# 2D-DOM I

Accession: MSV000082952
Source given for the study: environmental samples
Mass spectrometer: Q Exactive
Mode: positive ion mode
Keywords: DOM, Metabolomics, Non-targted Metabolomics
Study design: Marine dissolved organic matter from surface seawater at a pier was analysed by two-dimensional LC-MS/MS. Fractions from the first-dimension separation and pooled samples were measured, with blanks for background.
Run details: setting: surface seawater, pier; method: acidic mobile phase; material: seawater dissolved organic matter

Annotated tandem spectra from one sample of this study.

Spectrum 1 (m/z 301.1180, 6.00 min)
[121.0654: 0.122 [C8H9O+ loss of C8H8N2O3]; 149.0599: 0.125 [C9H9O2+ loss of C7H8N2O2]; 163.0758: 0.113 [C10H11O2+ loss of C6H6N2O2]; 181.0864: 0.162 [C10H13O3+ loss of C6H4N2O]; 191.0706: 0.111 [C11H11O3+ loss of C5H6N2O]; 209.0812: 0.099 [C11H13O4+ loss of C5H4N2]; 223.0967: 0.116 [C12H15O4+ loss of C4H2N2]; 227.1187: 0.172 [C14H15N2O+ loss of C2H2O3]; 240.0891: 0.088; 241.0979: 0.296 [C14H13N2O2+ loss of C2H4O2]; 251.0920: 0.079; 255.1131: 1.000 [C15H15N2O2+ loss of CH2O2]; 283.1074: 0.344 [C16H15N2O3+ loss of H2O]; 301.1148: 0.262]
-> Ion C16H17N2O4+, likely [M+H]+ of C16H16N2O4; structure open.

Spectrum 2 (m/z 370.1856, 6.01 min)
[215.1073: 0.195; 229.1220: 0.202 [C15H17O2+ loss of C3H11NO5]; 257.1174: 0.238 [C16H17O3+ loss of C2H11NO4]; 275.1279: 0.343 [C16H19O4+ loss of C2H9NO3]; 289.1437: 0.463 [C17H21O4+ loss of CH7NO3]; 293.1384: 0.212 [C16H21O5+ loss of C2H7NO2]; 303.1228: 0.264 [C17H19O5+ loss of CH9NO2]; 307.1541: 0.566 [C17H23O5+ loss of CH5NO2]; 317.1384: 0.378 [C18H21O5+ loss of 2 H2O + NH3]; 317.1749: 0.204; 321.1336: 0.293 [C17H21O6+ loss of CH7NO]; 335.1489: 1.000 [C18H23O6+ loss of H2O + NH3]; 335.1859: 0.199; 353.1593: 0.820 [C18H25O7+ loss of NH3]]
-> Ion C18H28NO7+, likely [M+NH4]+ of C18H24O7; structure open.

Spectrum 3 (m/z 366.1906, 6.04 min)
[197.0962: 0.162 [C14H13O+ loss of C5H15NO5]; 257.1538: 0.195 [C17H21O2+ loss of C2H7NO4]; 285.1483: 0.443 [C18H21O3+ loss of CH7NO3]; 288.0885: 0.142; 303.1234: 0.147 [C17H19O5+ loss of C2H9NO]; 303.1594: 0.451 [C18H23O4+ loss of CH5NO2]; 313.1428: 0.411; 330.1713: 0.148 [C19H24NO4+ loss of 2 H2O]; 331.1537: 1.000 [C19H23O5+ loss of H2O + NH3]; 334.0939: 0.140; 334.1257: 0.148; 348.1825: 0.303; 349.1269: 0.196; 349.1647: 0.949 [C19H25O6+ loss of NH3]]
-> Composition C19H28NO6+; not identified further.

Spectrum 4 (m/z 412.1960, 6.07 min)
[271.1331: 0.279 [C17H19O3+ loss of C3H11NO5]; 299.1281: 0.360 [C18H19O4+ loss of C2H11NO4]; 313.1431: 0.217 [C19H21O4+ loss of CH9NO4]; 317.1386: 0.469 [C18H21O5+ loss of C2H9NO3]; 331.1545: 0.493 [C19H23O5+ loss of CH7NO3]; 335.1499: 0.252 [C18H23O6+ loss of C2H7NO2]; 345.1331: 0.399 [C19H21O6+ loss of CH9NO2]; 349.1648: 0.361 [C19H25O6+ loss of CH5NO2]; 359.1482: 0.455; 359.1864: 0.328; 363.1440: 0.471 [C19H23O7+ loss of CH7NO]; 377.1595: 1.000 [C20H25O7+ loss of H2O + NH3]; 377.1977: 0.253; 395.1703: 0.898 [C20H27O8+ loss of NH3]]
-> Ion C20H30NO8+, likely [M+NH4]+ of C20H26O8; structure open.

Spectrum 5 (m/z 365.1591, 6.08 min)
[245.1172: 0.128 [C15H17O3+ loss of C4H8O4]; 259.1347: 0.104; 269.1181: 0.108 [C17H17O3+ loss of C2H8O4]; 287.1284: 0.154 [C17H19O4+ loss of C2H6O3]; 301.1437: 0.165 [C18H21O4+ loss of CH2O2 + H2O]; 301.1799: 0.086; 305.1393: 0.111 [C17H21O5+ loss of C2H4O2]; 319.1541: 0.140 [C18H23O5+ loss of CH2O2]; 329.1393: 0.105 [C19H21O5+ loss of 2 H2O]; 333.0938: 0.097; 333.1355: 0.189; 347.1492: 0.277 [C19H23O6+ loss of H2O]; 347.1859: 0.130; 365.1583: 1.000 [precursor]]
-> Ion C19H25O7+, likely [M+H]+ of C19H24O7; structure open.

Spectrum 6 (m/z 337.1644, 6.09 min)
[171.1167: 0.214 [C13H15+ loss of C5H10O6]; 173.0962: 0.183 [C12H13O+ loss of C6H12O5]; 213.1276: 0.192 [C15H17O+ loss of C3H8O5]; 217.1219: 0.204 [C14H17O2+ loss of C4H8O4]; 231.1014: 0.183 [C14H15O3+ loss of C4H10O3]; 231.1369: 0.232; 245.1542: 0.186 [C16H21O2+ loss of C2H4O4]; 259.1328: 0.229 [C16H19O3+ loss of C2H6O3]; 273.1490: 0.339 [C17H21O3+ loss of CH2O2 + H2O]; 291.1597: 0.211 [C17H23O4+ loss of CH2O2]; 301.1433: 0.380 [C18H21O4+ loss of 2 H2O]; 305.1422: 0.194; 319.1545: 0.630 [C18H23O5+ loss of H2O]; 337.1638: 1.000 [precursor]]
-> Composition C18H25O6+; not identified further.

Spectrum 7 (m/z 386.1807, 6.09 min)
[231.1021: 0.342; 273.1126: 0.499 [C16H17O4+ loss of C2H11NO4]; 273.1485: 0.334 [C17H21O3+ loss of CH7NO5]; 291.1231: 0.692 [C16H19O5+ loss of C2H9NO3]; 305.1388: 0.586 [C17H21O5+ loss of CH7NO3]; 309.1334: 0.382 [C16H21O6+ loss of C2H7NO2]; 319.1178: 0.607 [C17H19O6+ loss of CH9NO2]; 319.1549: 0.335; 323.1487: 0.537 [C17H23O6+ loss of CH5NO2]; 333.1694: 0.479; 337.1283: 0.925 [C17H21O7+ loss of CH7NO]; 351.1438: 1.000 [C18H23O7+ loss of H2O + NH3]; 351.1812: 0.462; 369.1525: 0.807]
-> Ion C18H28NO8+, likely [M+NH4]+ of C18H24O8; structure open.

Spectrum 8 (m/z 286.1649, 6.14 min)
[95.0497: 0.064 [C6H7O+ loss of C8H17NO4]; 123.0444: 0.084 [C7H7O2+ loss of C7H17NO3]; 129.0913: 0.955 [C7H13O2+ loss of C7H11NO3]; 139.0392: 0.769 [C7H7O3+ loss of C7H17NO2]; 159.1173: 0.065 [C12H15+ loss of C2H9NO5]; 187.1120: 0.081 [C13H15O+ loss of CH9NO4]; 191.1073: 0.059 [C12H15O2+ loss of C2H9NO3]; 193.0860: 0.069 [C11H13O3+ loss of C3H11NO2]; 205.1228: 0.106 [C13H17O2+ loss of CH7NO3]; 208.1051: 0.061; 223.1328: 0.080 [C13H19O3+ loss of CH5NO2]; 233.1173: 0.209 [C14H17O3+ loss of 2 H2O + NH3]; 251.1279: 1.000 [C14H19O4+ loss of H2O + NH3]; 269.1385: 0.567 [C14H21O5+ loss of NH3]]
-> Ion C14H24NO5+, likely [M+NH4]+ of C14H20O5; structure open.

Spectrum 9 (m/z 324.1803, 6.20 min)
[87.0448: 0.124 [C4H7O2+]; 215.1432: 0.106 [C15H19O+ loss of C2H7NO4]; 229.1225: 0.071 [C15H17O2+ loss of C2H9NO3]; 243.1384: 0.127 [C16H19O2+ loss of CH7NO3]; 245.1538: 0.085 [C16H21O2+ loss of CH5NO3]; 247.1330: 0.089 [C15H19O3+ loss of C2H7NO2]; 261.1487: 0.133 [C16H21O3+ loss of CH5NO2]; 271.1330: 0.191 [C17H19O3+ loss of 2 H2O + NH3]; 285.0098: 0.121; 289.1434: 1.000 [C17H21O4+ loss of H2O + NH3]; 292.1189: 0.075; 306.1723: 0.065; 307.1536: 0.421; 324.1809: 0.634 [precursor]]
-> Ion C17H26NO5+, likely [M+NH4]+ of C17H22O5; structure open.
Possible structures for C17H22O5 [M+NH4]+ (probability): Tenulin, CC1CC2OC(=O)C3(C)C2C(OC3(C)O)C2(C)C(=O)C=CC12 34%; CC1CCC23C4C(=O)OC2(C1)OC1OC(=O)C4C1(C)C3(C)C 4%; CC1CCC2C(=C3CC3)C(=O)OC3OC4(C)CCC1C32OO4 4%; CC(=O)CC1C(=O)OC2C(=CCC(=O)O)C(=C(C)C)CCC12 4%; CC12C(=O)OC3CC4C(=O)CCCC4C4(CCC1(O)OC4)C32 3%; none of these 51%

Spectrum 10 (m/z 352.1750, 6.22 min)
[229.1225: 0.124 [C15H17O2+ loss of C3H9NO4]; 243.1372: 0.125; 257.1172: 0.112 [C16H17O3+ loss of C2H9NO3]; 271.1333: 0.271 [C17H19O3+ loss of CH7NO3]; 275.1295: 0.106; 289.1436: 0.399 [C17H21O4+ loss of CH5NO2]; 299.1283: 0.235 [C18H19O4+ loss of 2 H2O + NH3]; 299.1646: 0.126; 317.1388: 0.656 [C18H21O5+ loss of H2O + NH3]; 317.1750: 0.169; 320.1143: 0.107; 334.1683: 0.132; 335.1490: 1.000 [C18H23O6+ loss of NH3]; 352.1779: 0.279 [precursor]]
-> Composition C18H26NO6+; not identified further.

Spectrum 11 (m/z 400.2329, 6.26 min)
[81.0705: 0.193 [C6H9+]; 95.0497: 0.323 [C6H7O+]; 109.0652: 0.314 [C7H9O+]; 125.0963: 0.210 [C8H13O+]; 126.0916: 0.185; 163.1120: 0.161 [C11H15O+]; 165.0911: 0.540 [C10H13O2+]; 183.1018: 1.000 [C10H15O3+]; 200.1283: 0.319 [C10H18NO3+]; 271.1690: 0.197 [C18H23O2+ loss of C2H11NO5]; 289.1794: 0.259 [C18H25O3+ loss of C2H9NO4]; 351.1436: 0.196; 364.2118: 0.182 [C20H30NO5+ loss of 2 H2O]; 365.1598: 0.267]
-> Composition C20H34NO7+; not identified further.

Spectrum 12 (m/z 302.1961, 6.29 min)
[95.0861: 0.061 [C7H11+]; 97.0653: 0.105 [C6H9O+]; 111.0444: 0.022; 113.0965: 0.246 [C7H13O+ loss of C8H15NO4]; 137.0962: 0.022; 149.0963: 0.017; 155.1068: 1.000 [C9H15O2+ loss of C6H13NO3]; 157.1224: 0.050 [C9H17O2+ loss of C6H11NO3]; 207.1381: 0.065 [C13H19O2+ loss of C2H9NO3]; 221.1539: 0.022; 249.1486: 0.189 [C15H21O3+ loss of 2 H2O + NH3]; 253.1077: 0.015; 267.1232: 0.016; 267.1592: 0.047 [C15H23O4+ loss of H2O + NH3]]
-> Ion C15H28NO5+, likely [M+NH4]+ of C15H24O5; structure open.
